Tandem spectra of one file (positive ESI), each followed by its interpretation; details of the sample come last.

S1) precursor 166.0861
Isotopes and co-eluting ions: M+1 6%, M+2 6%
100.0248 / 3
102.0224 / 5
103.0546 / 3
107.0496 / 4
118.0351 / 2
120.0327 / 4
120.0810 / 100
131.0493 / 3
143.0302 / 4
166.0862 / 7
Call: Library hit: Phenylalanine; C9H11NO2; [M+H]+; NC(Cc1ccccc1)C(=O)O. Regioisomers cannot be ruled out by MS2. (Carboxylic acids and derivatives). Retention 6.2 min. Collision energy 35.
Peak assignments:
- m/z 166.0862 C9H12NO2+ (precursor)
- m/z 131.0493 C9H7O+ loss of H2O + NH3
- m/z 120.0810 C8H10N+ loss of CH2O2
- m/z 107.0496 C7H7O+ loss of C2H5NO
- m/z 103.0546 C8H7+ loss of CH5NO2

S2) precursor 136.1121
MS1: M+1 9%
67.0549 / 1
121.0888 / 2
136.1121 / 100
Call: The ion is C9H14N+. Retention 6.0 min. Collision energy 35.
Peak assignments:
- m/z 136.1121 C9H14N+ (precursor)
- m/z 121.0888 C8H11N+•
- m/z 67.0549 C5H7+ loss of C4H7N

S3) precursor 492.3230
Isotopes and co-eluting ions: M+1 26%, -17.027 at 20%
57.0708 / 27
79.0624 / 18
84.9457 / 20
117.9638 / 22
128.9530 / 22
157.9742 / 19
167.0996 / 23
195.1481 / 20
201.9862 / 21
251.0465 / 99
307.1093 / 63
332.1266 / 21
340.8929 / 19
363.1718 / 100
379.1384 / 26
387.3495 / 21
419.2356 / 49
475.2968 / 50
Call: The ion is C28H47NO4P+. Likely class: Organic phosphoric acids and derivatives. Retention 7.0 min. Collision energy 35.
Peak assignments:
- m/z 419.2356 C24H36O4P+ loss of C4H11N
- m/z 387.3495 C26H45NO+•
- m/z 363.1718 C20H28O4P+ loss of C8H19N
- m/z 307.1093 C16H20O4P+ loss of C12H27N
- m/z 251.0465 C12H12O4P+
- m/z 57.0708 C4H9+

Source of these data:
MS platform: Q Exactive
This injection: method: HILIC positive mode DDA; treatment: 13C7,15N-labelled homarine; material: marine particulate matter on filter; latitude and longitude as deposited: 48.15 N, 123.01 W; setting: Puget Sound seawater, 8 m depth, summer; dose: 90 nM; time: 12 hours
Dataset: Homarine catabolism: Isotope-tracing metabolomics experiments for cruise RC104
